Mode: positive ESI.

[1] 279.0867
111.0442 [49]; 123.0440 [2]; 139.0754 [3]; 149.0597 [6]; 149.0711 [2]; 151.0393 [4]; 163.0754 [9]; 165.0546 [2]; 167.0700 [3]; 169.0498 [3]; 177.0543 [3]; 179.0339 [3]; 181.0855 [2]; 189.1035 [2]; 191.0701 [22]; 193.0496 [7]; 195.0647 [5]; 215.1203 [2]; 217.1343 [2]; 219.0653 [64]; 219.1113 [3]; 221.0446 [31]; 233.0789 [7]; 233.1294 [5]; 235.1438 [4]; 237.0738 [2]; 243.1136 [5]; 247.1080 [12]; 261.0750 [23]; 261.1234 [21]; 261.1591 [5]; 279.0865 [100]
Ion formula C14H15O6+; adduct and structure open. RT 184 s.
Annotated peaks: 279.0865: C14H15O6+ precursor; 261.0750: C14H13O5+ (H2O lost); 221.0446: C11H9O5+ (C3H6O lost); 219.0653: C12H11O4+ (C2H4O2 lost); 195.0647: C10H11O4+ (C4H4O2 lost); 193.0496: C10H9O4+ (C4H6O2 lost); 191.0701: C11H11O3+ (C3H4O3 lost); 179.0339: C9H7O4+ (C5H8O2 lost); 177.0543: C10H9O3+ (C4H6O3 lost); 169.0498: C8H9O4+ (C6H6O2 lost); 167.0700: C9H11O3+ (C5H4O3 lost); 163.0754: C10H11O2+ (C4H4O4 lost); 151.0393: C8H7O3+ (C6H8O3 lost); 149.0597: C9H9O2+ (C5H6O4 lost); 139.0754: C8H11O2+ (C6H4O4 lost); 111.0442: C6H7O2+ (C8H8O4 lost)

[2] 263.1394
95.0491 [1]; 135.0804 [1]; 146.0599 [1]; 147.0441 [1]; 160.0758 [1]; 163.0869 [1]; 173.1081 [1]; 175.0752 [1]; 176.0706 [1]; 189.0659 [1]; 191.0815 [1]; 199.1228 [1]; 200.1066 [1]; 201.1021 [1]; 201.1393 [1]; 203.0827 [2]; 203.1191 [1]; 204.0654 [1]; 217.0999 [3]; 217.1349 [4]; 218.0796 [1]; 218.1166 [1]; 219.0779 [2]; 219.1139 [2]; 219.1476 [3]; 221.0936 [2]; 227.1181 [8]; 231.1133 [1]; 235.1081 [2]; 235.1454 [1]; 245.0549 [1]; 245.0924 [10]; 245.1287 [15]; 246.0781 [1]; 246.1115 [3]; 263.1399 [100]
Ion formula C14H19N2O3+; adduct and structure open. RT 180 s.
Annotated peaks: 263.1399: C14H19N2O3+ precursor; 246.1115: C14H16NO3+ (NH3 lost); 245.1287: C14H17N2O2+ (H2O lost); 235.1081: C12H15N2O3+ (C2H4 lost); 231.1133: C13H15N2O2+ (CH4O lost); 227.1181: C14H15N2O+ (2 H2O lost); 218.1166: C13H16NO2+ (CH3NO lost); 204.0654: C11H10NO3+ (C3H9N lost); 201.1393: C13H17N2+ (CH2O3 lost); 201.1021: C12H13N2O+ (C2H6O2 lost); 200.1066: C13H14NO+ (CH5NO2 lost); 199.1228: C13H15N2+ (CH2O2 + H2O lost); 191.0815: C10H11N2O2+ (C4H8O lost); 189.0659: C10H9N2O2+ (C4H10O lost); 176.0706: C10H10NO2+ (C4H9NO lost); 175.0752: C11H11O2+ (C3H8N2O lost); 173.1081: C11H13N2+ (C3H6O3 lost); 163.0869: C9H11N2O+ (C5H8O2 lost); 160.0758: C10H10NO+ (C4H9NO2 lost); 147.0441: C9H7O2+ (C5H12N2O lost); 146.0599: C9H8NO+ (C5H11NO2 lost); 135.0804: C9H11O+ (C5H8N2O2 lost); 95.0491: C6H7O+ (C8H12N2O2 lost)

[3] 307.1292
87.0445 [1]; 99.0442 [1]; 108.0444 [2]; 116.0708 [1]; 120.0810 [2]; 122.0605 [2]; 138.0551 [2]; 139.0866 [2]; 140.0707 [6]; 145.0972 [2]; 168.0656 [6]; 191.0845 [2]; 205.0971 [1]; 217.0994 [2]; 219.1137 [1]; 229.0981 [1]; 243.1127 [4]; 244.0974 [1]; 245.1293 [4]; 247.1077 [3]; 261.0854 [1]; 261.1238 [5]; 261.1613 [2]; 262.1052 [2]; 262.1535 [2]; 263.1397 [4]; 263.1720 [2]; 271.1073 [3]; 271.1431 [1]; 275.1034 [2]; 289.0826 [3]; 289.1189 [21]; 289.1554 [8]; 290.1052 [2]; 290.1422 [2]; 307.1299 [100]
Ion formula C15H19N2O5+; adduct and structure open. RT 182 s.
Annotated peaks: 307.1299: C15H19N2O5+ precursor; 289.1189: C15H17N2O4+ (H2O lost); 275.1034: C14H15N2O4+ (CH4O lost); 271.1073: C15H15N2O3+ (2 H2O lost); 263.1397: C14H19N2O3+ (CO2 lost); 261.1238: C14H17N2O3+ (CH2O2 lost); 247.1077: C13H15N2O3+ (C2H4O2 lost); 245.1293: C14H17N2O2+ (CH2O3 lost); 244.0974: C14H14NO3+ (CH5NO2 lost); 243.1127: C14H15N2O2+ (CH2O2 + H2O lost); 229.0981: C13H13N2O2+ (C2H6O3 lost); 219.1137: C12H15N2O2+ (C3H4O3 lost); 205.0971: C11H13N2O2+ (C4H6O3 lost); 168.0656: C8H10NO3+ (C7H9NO2 lost); 145.0972: C6H13N2O2+ (C9H6O3 lost); 140.0707: C7H10NO2+ (C8H9NO3 lost); 139.0866: C7H11N2O+ (C8H8O4 lost); 138.0551: C7H8NO2+ (C8H11NO3 lost); 122.0605: C7H8NO+ (C8H11NO4 lost); 120.0810: C8H10N+ (C7H9NO5 lost); 116.0708: C5H10NO2+ (C10H9NO3 lost); 108.0444: C6H6NO+ (C9H13NO4 lost); 99.0442: C5H7O2+; 87.0445: C4H7O2+

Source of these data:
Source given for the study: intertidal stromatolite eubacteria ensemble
Mass spectrometer: Q Exactive
Run details: setting: stromatolite barrage pool; site: S8; method: C18 reverse phase, positive ESI, Q Exactive; material: pool water (dissolved organic matter)
Project: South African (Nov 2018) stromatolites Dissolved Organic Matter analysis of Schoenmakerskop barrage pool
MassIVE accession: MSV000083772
